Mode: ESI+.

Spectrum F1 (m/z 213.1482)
149.133 [100%] "C11H17+ loss of CH2O2 + H2O"
83.086 [58%] "C6H11+"
69.070 [53%] "C5H9+"
93.070 [52%] "C7H9+"
81.070 [47%] "C6H9+"
107.085 [41%] "C8H11+"
167.143 [32%] "C11H19O+ loss of CH2O2"
67.055 [31%] "C5H7+"
95.086 [28%] "C7H11+"
121.101 [27%] "C9H13+ loss of C3H8O3"
97.065 [24%] "C6H9O+"
111.080 [22%] "C7H11O+"
86.097 [21%]
109.101 [19%] "C8H13+"
55.055 [17%] "C4H7+"
57.070 [17%] "C4H9+"
150.136 [15%]
88.076 [14%]
135.117 [13%] "C10H15+ loss of C2H6O3"
97.101 [12%] "C7H13+"
71.050 [10%] "C4H7O+"
79.054 [10%] "C6H7+"
-> Formula only (level 4): ion C12H21O3+; adduct uncertain. It comes off at 3.8 min.

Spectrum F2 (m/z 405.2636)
369.243 [100%] "C24H33O3+ loss of 2 H2O"
351.233 [63%] "C24H31O2+ loss of 3 H2O"
209.133 [32%] "C16H17+"
323.232 [30%]
333.221 [28%] "C24H29O+ loss of H8O4"
370.246 [27%]
405.266 [26%] "C24H37O5+ (precursor)"
387.252 [25%] "C24H35O4+ loss of H2O"
352.235 [20%]
97.065 [19%] "C6H9O+"
227.144 [18%] "C16H19O+"
119.085 [17%] "C9H11+"
109.102 [15%] "C8H13+"
81.070 [15%] "C6H9+"
95.086 [15%] "C7H11+"
145.101 [14%] "C11H13+"
128.071 [13%]
125.096 [12%] "C8H13O+"
93.070 [12%] "C7H9+"
229.159 [12%] "C16H21O+"
159.117 [12%] "C12H15+"
107.086 [11%] "C8H11+"
-> The ion is C24H37O5+. Class: Steroids and steroid derivatives. It comes off at 3.9 min.

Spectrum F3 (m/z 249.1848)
249.185 [100%] "C16H25O2+ (precursor)"
121.101 [73%] "C9H13+"
93.070 [39%] "C7H9+"
107.086 [39%] "C8H11+"
79.055 [27%] "C6H7+"
95.086 [26%] "C7H11+"
135.117 [24%] "C10H15+"
161.096 [22%] "C11H13O+ loss of C5H12O"
81.070 [22%] "C6H9+"
124.087 [21%]
125.090 [18%]
133.101 [17%] "C10H13+"
67.055 [17%] "C5H7+"
231.174 [17%] "C16H23O+ loss of H2O"
170.097 [15%]
69.070 [15%] "C5H9+"
147.117 [15%] "C11H15+"
137.096 [14%] "C9H13O+"
131.086 [13%] "C10H11+"
153.091 [12%] "C9H13O2+ loss of C7H12"
91.054 [12%] "C7H7+"
213.164 [7%] "C16H21+ loss of 2 H2O"
-> The ion is C16H25O2+. It comes off at 3.9 min.

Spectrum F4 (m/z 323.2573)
95.086 [100%] "C7H11+"
81.070 [71%] "C6H9+"
109.101 [61%] "C8H13+"
69.070 [57%] "C5H9+"
107.086 [50%] "C8H11+"
83.086 [47%] "C6H11+"
123.117 [44%] "C9H15+"
305.244 [43%]
121.102 [41%] "C9H13+"
93.070 [41%] "C7H9+"
149.133 [38%] "C11H17+"
135.117 [37%] "C10H15+"
57.070 [36%] "C4H9+"
111.044 [31%]
147.117 [31%] "C11H15+"
133.101 [30%] "C10H13+"
119.086 [23%] "C9H11+"
55.055 [22%] "C4H7+"
305.174 [22%]
137.133 [22%] "C10H17+"
137.096 [21%] "C9H13O+"
71.086 [21%] "C5H11+"
-> Level 3: related to FA 18:2;O, with +C2H2 (+26.0157 Da). So [M+H]+ of C20H34O3. Probably C2H2 more (two carbons and a double bond); the site is not known. The formula is firmer than the structure. It comes off at 3.9 min.

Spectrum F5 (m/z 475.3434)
175.148 [100%] "C13H19+"
193.159 [80%] "C13H21O+"
173.132 [72%] "C13H17+"
95.086 [57%] "C7H11+"
145.101 [56%] "C11H13+"
159.117 [52%] "C12H15+"
187.148 [48%] "C14H19+"
133.101 [43%] "C10H13+"
81.070 [40%] "C6H9+"
147.117 [37%] "C11H15+"
107.085 [36%] "C8H11+"
119.085 [35%] "C9H11+"
105.070 [35%] "C8H9+"
135.117 [35%] "C10H15+"
121.101 [33%] "C9H13+"
109.101 [33%] "C8H13+"
149.133 [32%] "C11H17+"
161.132 [30%] "C12H17+"
199.148 [30%] "C15H19+"
157.101 [30%] "C12H13+"
131.086 [29%] "C10H11+"
185.132 [28%] "C14H17+"
-> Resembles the [M+H]+ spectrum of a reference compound (CC(C(O)C=CC(C)(C)O)C1CCC2(C)C3C(=O)C=C4C(CCC(O)C4(C)C)C3(C)CCC12C, m/z 473.3625); the precursor differs by +O -CH2. That gives C29H46O5 ([M+H]+). The scaffold is a hypothesis. It comes off at 3.9 min.

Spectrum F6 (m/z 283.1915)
89.060 [100%]
81.070 [85%] "C6H9+"
95.086 [84%] "C7H11+"
283.191 [82%] "C16H27O4+ (precursor)"
139.075 [71%] "C8H11O2+"
109.101 [66%] "C8H13+"
247.170 [59%] "C16H23O2+ loss of 2 H2O"
201.164 [54%] "C15H21+ loss of CH6O4"
133.086 [47%]
149.096 [47%] "C10H13O+"
67.055 [44%] "C5H7+"
153.091 [38%] "C9H13O2+"
121.101 [36%] "C9H13+"
145.101 [35%] "C11H13+"
163.112 [32%] "C11H15O+"
239.150 [32%]
107.086 [31%] "C8H11+"
135.117 [31%] "C10H15+"
229.159 [28%] "C16H21O+ loss of 3 H2O"
211.149 [28%] "C16H19+ loss of H8O4"
265.180 [27%] "C16H25O3+ loss of H2O"
119.086 [27%] "C9H11+"
-> The ion is C16H27O4+. It comes off at 4.0 min.

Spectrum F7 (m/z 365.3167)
365.317 [100%] "C22H41N2O2+ (precursor)"
72.081 [89%] "C4H10N+"
348.290 [59%] "C22H38NO2+ loss of NH3"
70.066 [30%] "C4H8N+"
81.070 [23%] "C6H9+"
349.293 [12%]
109.101 [12%] "C8H13+"
95.086 [12%] "C7H11+"
67.055 [10%] "C5H7+"
107.086 [9%] "C8H11+"
69.070 [6%] "C5H9+"
121.101 [6%] "C9H13+"
119.086 [5%] "C9H11+"
303.194 [5%]
93.070 [5%] "C7H9+"
73.085 [5%]
161.133 [5%] "C12H17+"
135.117 [5%] "C10H15+"
57.070 [5%] "C4H9+"
91.054 [5%] "C7H7+"
133.101 [4%] "C10H13+"
123.117 [4%] "C9H15+"
-> The ion is C22H41N2O2+. It comes off at 4.0 min.

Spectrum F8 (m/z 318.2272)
237.185 [100%] "C15H25O2+ loss of CH7NO3"
201.164 [39%] "C15H21+"
219.175 [36%] "C15H23O+ loss of CH9NO4"
265.179 [29%] "C16H25O3+ loss of 2 H2O + NH3"
95.085 [29%] "C7H11+"
81.070 [28%] "C6H9+"
109.101 [28%] "C8H13+"
139.075 [25%] "C8H11O2+"
238.188 [17%]
135.117 [17%] "C10H15+"
121.101 [16%] "C9H13+"
153.091 [15%] "C9H13O2+"
273.105 [14%]
247.170 [14%] "C16H23O2+ loss of H9NO3"
283.190 [13%] "C16H27O4+ loss of H2O + NH3"
67.055 [13%] "C5H7+"
123.118 [13%] "C9H15+"
156.048 [12%]
107.086 [12%] "C8H11+"
119.086 [9%] "C9H11+"
133.101 [9%] "C10H13+"
202.167 [8%]
-> Likely formula C16H28O5 ([M+NH4]+, ion C16H32NO5+). It comes off at 4.0 min.

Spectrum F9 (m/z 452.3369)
187.148 [100%] "C14H19+"
95.086 [53%] "C7H11+"
121.101 [51%] "C9H13+"
159.117 [46%] "C12H15+"
173.133 [41%] "C13H17+"
81.070 [36%] "C6H9+"
175.149 [33%] "C13H19+"
107.086 [32%] "C8H11+"
133.101 [32%] "C10H13+"
145.102 [32%] "C11H13+"
119.085 [30%] "C9H11+"
201.164 [28%] "C15H21+"
147.117 [28%] "C11H15+"
161.132 [26%] "C12H17+"
109.101 [26%] "C8H13+"
430.156 [25%]
199.148 [24%] "C15H19+"
105.070 [20%] "C8H9+"
131.085 [20%] "C10H11+"
191.143 [19%] "C13H19O+"
70.066 [16%]
149.133 [15%] "C11H17+"
-> The ion is C26H46NO5+. It comes off at 4.0 min.

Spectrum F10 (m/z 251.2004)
95.086 [100%] "C7H11+"
81.070 [87%] "C6H9+"
251.201 [80%] "C16H27O2+ (precursor)"
67.055 [66%] "C5H7+"
109.101 [64%] "C8H13+"
121.101 [35%] "C9H13+"
123.117 [29%] "C9H15+"
135.117 [29%] "C10H15+"
215.180 [28%] "C16H23+ loss of 2 H2O"
233.190 [28%] "C16H25O+ loss of H2O"
133.101 [25%] "C10H13+"
93.070 [25%] "C7H9+"
107.086 [21%] "C8H11+"
149.133 [16%] "C11H17+"
69.070 [15%] "C5H9+"
79.054 [14%] "C6H7+"
119.086 [14%] "C9H11+"
83.086 [14%] "C6H11+"
159.117 [13%]
97.065 [11%] "C6H9O+"
55.055 [11%] "C4H7+"
151.112 [10%] "C10H15O+"
-> The ion is C16H27O2+. Class: Fatty Acyls. It comes off at 4.1 min.

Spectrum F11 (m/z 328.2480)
328.248 [100%] "C18H34NO4+ (precursor)"
86.097 [54%] "C5H12N+"
89.060 [25%]
81.070 [23%] "C6H9+"
60.045 [20%] "C2H6NO+"
170.154 [19%] "C10H20NO+"
95.086 [19%] "C7H11+"
286.237 [16%] "C16H32NO3+ loss of C2H2O"
198.149 [14%] "C11H20NO2+"
109.101 [14%] "C8H13+"
67.055 [11%] "C5H7+"
133.086 [11%]
133.101 [9%] "C10H13+"
121.101 [8%] "C9H13+"
135.117 [8%] "C10H15+"
69.070 [8%] "C5H9+"
93.070 [8%] "C7H9+"
107.086 [8%] "C8H11+"
123.116 [7%] "C9H15+"
268.227 [6%] "C16H30NO2+ loss of C2H4O2"
158.154 [6%] "C9H20NO+"
283.173 [6%]
-> The ion is C18H34NO4+. It comes off at 4.1 min.

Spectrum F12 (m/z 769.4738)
439.358 [100%] "C30H47O2+"
85.029 [91%] "C4H5O2+"
97.028 [81%] "C5H5O2+"
457.369 [73%] "C30H49O3+"
421.346 [72%]
95.086 [70%] "C7H11+"
189.164 [67%] "C14H21+"
175.148 [62%] "C13H19+"
207.175 [51%] "C14H23O+"
215.180 [46%] "C16H23+"
177.164 [46%] "C13H21+"
109.101 [43%] "C8H13+"
149.133 [43%] "C11H17+"
115.039 [43%] "C5H7O3+"
121.101 [42%] "C9H13+"
135.117 [42%] "C10H15+"
133.101 [40%] "C10H13+"
73.029 [39%] "C3H5O2+"
145.049 [39%] "C6H9O4+"
201.164 [38%] "C15H21+"
133.050 [37%] "C5H9O4+"
107.086 [34%] "C8H11+"
-> Level 3: related to the [M+H]+ ion of Cauloside C, CC1(C)CCC2(C(=O)O)CCC3(C)C(=CCC4C5(C)CCC(OC6OCC(O)C(O)C6OC6OC(CO)C(O)C(O)C6O)C(C)(CO)C5CCC43C)C2C1, with +H2 (+2.0157 Da). That gives C41H68O13 ([M+H]+). Treat the relationship as a lead only. It comes off at 4.2 min.

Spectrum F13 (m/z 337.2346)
337.235 [100%] "C18H34NaO4+ (precursor)"
319.224 [28%] "C18H32NaO3+ loss of H2O"
320.227 [6%]
81.070 [2%] "C6H9+"
107.085 [1%]
95.086 [1%]
-> Likely formula C18H34O4 ([M+Na]+, ion C18H34NaO4+). It comes off at 4.2 min.

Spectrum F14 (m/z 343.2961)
240.232 [100%] "C15H30NO+"
241.236 [17%]
163.075 [16%] "C10H11O2+"
105.034 [12%] "C7H5O+"
89.060 [5%]
149.040 [4%]
308.294 [4%]
72.081 [4%]
123.060 [4%]
325.321 [3%]
133.086 [3%]
95.085 [3%]
84.045 [3%]
109.101 [2%]
183.174 [2%]
-> The ion is C19H39N2O3+. Class: Carboxylic acids and derivatives. It comes off at 4.3 min.

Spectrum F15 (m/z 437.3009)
204.175 [100%] "C14H22N+"
276.195 [90%] "C17H26NO2+"
267.207 [80%] "C15H27N2O2+"
437.302 [61%] "C24H41N2O5+ (precursor)"
339.228 [53%] "C18H31N2O4+ loss of C6H10O"
321.217 [19%] "C18H29N2O3+"
97.101 [19%] "C7H13+"
277.199 [17%]
125.096 [16%] "C8H13O+"
205.178 [13%]
71.086 [13%] "C5H11+"
268.210 [13%]
84.081 [12%] "C5H10N+"
340.232 [10%]
419.290 [10%] "C24H39N2O4+ loss of H2O"
159.117 [10%] "C12H15+"
258.185 [9%] "C17H24NO+"
275.211 [8%] "C17H27N2O+"
187.148 [8%] "C14H19+"
374.269 [8%] "C23H36NO3+ loss of CH5NO2"
107.086 [8%] "C8H11+"
138.128 [8%] "C9H16N+"
-> Tentative composition C24H41N2O5+. It comes off at 4.3 min.

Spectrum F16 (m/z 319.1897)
165.091 [100%] "C10H13O2+"
203.107 [26%] "C13H15O2+"
301.180 [26%] "C19H25O3+ loss of H2O"
283.169 [23%] "C19H23O2+ loss of 2 H2O"
149.096 [12%] "C10H13O+"
166.095 [12%]
177.091 [10%] "C11H13O2+"
189.091 [9%] "C12H13O2+"
257.148 [9%]
125.096 [7%] "C8H13O+"
109.101 [6%] "C8H13+"
93.070 [6%] "C7H9+"
302.183 [5%]
248.142 [5%]
205.122 [5%] "C13H17O2+"
255.174 [5%] "C18H23O+ loss of CH2O2 + H2O"
81.070 [5%] "C6H9+"
95.086 [5%] "C7H11+"
97.101 [5%] "C7H13+"
284.172 [4%]
107.086 [4%] "C8H11+"
273.150 [4%] "C17H21O3+ loss of C2H6O"
-> The ion is C19H27O4+. It comes off at 4.3 min.

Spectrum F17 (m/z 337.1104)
85.029 [100%] "C4H5O2+"
97.028 [41%] "C5H5O2+"
127.039 [27%] "C6H7O3+"
175.060 [23%] "C7H11O5+"
115.039 [12%] "C5H7O3+"
134.096 [5%]
86.032 [4%]
157.050 [4%]
69.034 [3%]
145.049 [3%]
-> Ion C11H22NaO10+; neutral C11H22O10, RDBE 1; structure open. It comes off at 4.4 min.

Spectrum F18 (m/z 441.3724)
95.086 [100%] "C7H11+"
109.101 [73%] "C8H13+"
121.101 [54%] "C9H13+"
135.117 [51%] "C10H15+"
107.086 [50%] "C8H11+"
203.180 [45%] "C15H23+"
81.070 [41%] "C6H9+"
119.086 [41%] "C9H11+"
163.148 [39%] "C12H19+"
133.101 [39%] "C10H13+"
149.133 [38%] "C11H17+"
161.132 [35%] "C12H17+"
175.149 [34%] "C13H19+"
111.081 [33%] "C7H11O+"
123.117 [32%] "C9H15+"
189.164 [32%] "C14H21+"
147.117 [31%] "C11H15+"
177.164 [28%] "C13H21+"
215.179 [28%] "C16H23+"
159.117 [27%] "C12H15+"
173.133 [24%] "C13H17+"
229.196 [24%] "C17H25+"
-> The ion is C30H49O2+. Class: Prenol lipids. It comes off at 4.4 min.

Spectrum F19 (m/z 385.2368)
385.237 [100%] "C24H33O4+ (precursor)"
231.138 [84%] "C15H19O2+"
367.227 [67%] "C24H31O3+ loss of H2O"
321.220 [62%] "C23H29O+ loss of CH2O2 + H2O"
213.127 [50%] "C15H17O+"
185.132 [40%] "C14H17+"
173.096 [34%] "C12H13O+"
121.101 [25%] "C9H13+"
95.086 [24%] "C7H11+"
72.081 [23%]
349.216 [23%] "C24H29O2+ loss of 2 H2O"
107.086 [22%] "C8H11+"
133.101 [22%] "C10H13+"
161.096 [21%] "C11H13O+"
101.060 [20%] "C5H9O2+"
366.319 [20%]
368.230 [20%]
322.225 [19%]
305.247 [19%]
131.085 [19%] "C10H11+"
163.112 [17%] "C11H15O+"
147.117 [17%] "C11H15+"
-> The ion is C24H33O4+. Class: Steroids and steroid derivatives. It comes off at 4.4 min.

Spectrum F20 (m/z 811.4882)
145.050 [100%] "C6H9O4+"
97.029 [89%] "C5H5O2+"
85.029 [70%] "C4H5O2+"
127.039 [64%] "C6H7O3+"
205.071 [62%] "C8H13O6+"
175.060 [44%] "C7H11O5+"
69.034 [24%] "C4H5O+"
439.358 [22%] "C30H47O2+"
109.028 [18%] "C6H5O2+"
457.368 [17%] "C30H49O3+"
95.086 [16%] "C7H11+"
135.117 [16%] "C10H15+"
421.346 [15%] "C30H45O+"
149.133 [14%] "C11H17+"
187.060 [13%] "C8H11O5+"
157.050 [12%] "C7H9O4+"
175.148 [12%] "C13H19+"
99.044 [12%] "C5H7O2+"
177.163 [12%] "C13H21+"
115.039 [11%] "C5H7O3+"
121.101 [11%] "C9H13+"
203.180 [11%] "C15H23+"
-> Likely formula C43H70O14 ([M+H]+, ion C43H71O14+). Class: Prenol lipids. It comes off at 4.4 min.

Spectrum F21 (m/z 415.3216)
397.311 [100%] "C27H41O2+ loss of H2O"
398.314 [30%]
118.086 [20%]
145.101 [20%] "C11H13+"
159.117 [17%] "C12H15+"
213.164 [15%] "C16H21+"
95.086 [15%] "C7H11+"
109.101 [14%] "C8H13+"
227.179 [13%] "C17H23+"
255.210 [13%] "C19H27+"
107.086 [13%] "C8H11+"
415.325 [11%] "C27H43O3+ (precursor)"
81.070 [11%] "C6H9+"
133.101 [11%] "C10H13+"
121.101 [11%] "C9H13+"
199.149 [10%] "C15H19+"
97.101 [10%] "C7H13+"
135.117 [10%] "C10H15+"
119.086 [10%] "C9H11+"
241.195 [9%] "C18H25+"
147.117 [9%] "C11H15+"
105.070 [8%] "C8H9+"
-> The ion is C27H43O3+. Class: Steroids and steroid derivatives. It comes off at 4.4 min.

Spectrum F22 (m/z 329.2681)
279.232 [100%] "C18H31O2+ loss of CH6O2"
95.086 [83%] "C7H11+"
109.102 [56%] "C8H13+"
81.070 [55%] "C6H9+"
121.102 [46%] "C9H13+"
135.117 [42%] "C10H15+"
123.117 [36%] "C9H15+"
107.086 [30%] "C8H11+"
89.060 [30%]
67.055 [29%] "C5H7+"
280.235 [29%]
261.221 [27%] "C18H29O+ loss of CH8O3"
283.174 [26%]
93.070 [23%] "C7H9+"
275.200 [20%]
269.189 [14%]
69.070 [13%] "C5H9+"
83.086 [13%] "C6H11+"
137.132 [12%] "C10H17+"
133.086 [12%]
98.984 [12%]
133.101 [12%] "C10H13+"
-> Likely formula C19H36O4 ([M+H]+, ion C19H37O4+). It comes off at 4.4 min.

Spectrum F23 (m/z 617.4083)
95.086 [100%] "C7H11+"
109.102 [86%] "C8H13+"
203.179 [80%] "C15H23+"
140.068 [69%]
121.101 [68%] "C9H13+"
159.029 [65%] "C6H7O5+"
133.101 [61%] "C10H13+"
107.086 [56%] "C8H11+"
149.132 [56%] "C11H17+"
163.148 [55%] "C12H19+"
423.363 [54%] "C30H47O+"
135.117 [50%] "C10H15+"
189.164 [48%] "C14H21+"
161.132 [48%] "C12H17+"
119.086 [45%] "C9H11+"
177.164 [44%] "C13H21+"
147.117 [43%] "C11H15+"
201.164 [42%] "C15H21+"
217.196 [40%] "C16H25+"
229.196 [38%] "C17H25+"
247.206 [38%] "C17H27O+"
81.070 [37%] "C6H9+"
-> The ion is C36H57O8+. It comes off at 4.5 min.
Candidates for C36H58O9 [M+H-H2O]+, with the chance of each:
  soyasapogenol B 3-O-beta-glucuronide, CC1(C)CC(O)C2(C)CCC3(C)C(=CCC4C5(C)CCC(OC6OC(C(=O)O)C(O)C(O)C6O)C(C)(CO)C5CCC43C)C2C1, p=0.22
  none of these, p=0.78

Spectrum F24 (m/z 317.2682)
97.101 [100%] "C7H13+"
69.070 [73%] "C5H9+"
83.086 [72%] "C6H11+"
95.086 [57%] "C7H11+"
81.070 [49%] "C6H9+"
263.237 [45%] "C18H31O+ loss of 3 H2O"
111.117 [40%] "C8H15+"
109.101 [38%] "C8H13+"
245.227 [35%] "C18H29+ loss of H8O4"
281.247 [30%] "C18H33O2+ loss of 2 H2O"
135.117 [29%] "C10H15+"
149.133 [28%] "C11H17+"
121.101 [26%] "C9H13+"
57.070 [25%] "C4H9+"
147.117 [25%] "C11H15+"
55.055 [24%] "C4H7+"
133.101 [24%] "C10H13+"
67.055 [22%] "C5H7+"
161.133 [22%] "C12H17+"
123.117 [22%] "C9H15+"
107.086 [21%] "C8H11+"
163.148 [19%] "C12H19+"
-> Likely formula C18H36O4 ([M+H]+, ion C18H37O4+). Class: Fatty Acyls. It comes off at 4.5 min.

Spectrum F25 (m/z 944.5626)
85.029 [100%] "C4H5O2+"
129.055 [52%] "C6H9O3+"
425.377 [37%] "C30H49O+"
71.049 [37%] "C4H7O+"
141.018 [27%] "C6H5O4+"
147.065 [23%] "C6H11O4+"
205.195 [23%] "C15H25+"
95.086 [22%] "C7H11+"
111.044 [22%] "C6H7O2+"
191.179 [17%] "C14H23+"
163.060 [16%] "C6H11O5+"
109.101 [16%] "C8H13+"
145.050 [16%] "C6H9O4+"
121.101 [15%] "C9H13+"
177.164 [15%] "C13H21+"
159.029 [15%] "C6H7O5+"
83.049 [14%]
203.179 [14%] "C15H23+"
137.133 [12%] "C10H17+"
149.133 [8%] "C11H17+"
123.117 [8%] "C9H15+"
426.380 [7%]
-> Level 3: C48H78O17 | [M+NH4]+ | CC1OC(OC2C(OC3C(OC4CCC5(C)C(CCC6(C)C5CC=C5C7CC(C)(C)CC(O)C7(C)CCC56C)C4(C)C)OC(C(=O)O)C(O)C3O)OC(CO)C(O)C2O)C(O)C(O)C1O or isomer. Compound class: Lipids and lipid-like molecules > Prenol lipids. It comes off at 4.5 min.

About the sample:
Organism: Mus musculus
Mass spectrometer: QExactive
Sample: material: feces; time: 1 week; strain: DBA/2J
Title: Mouse Paroxetine administration
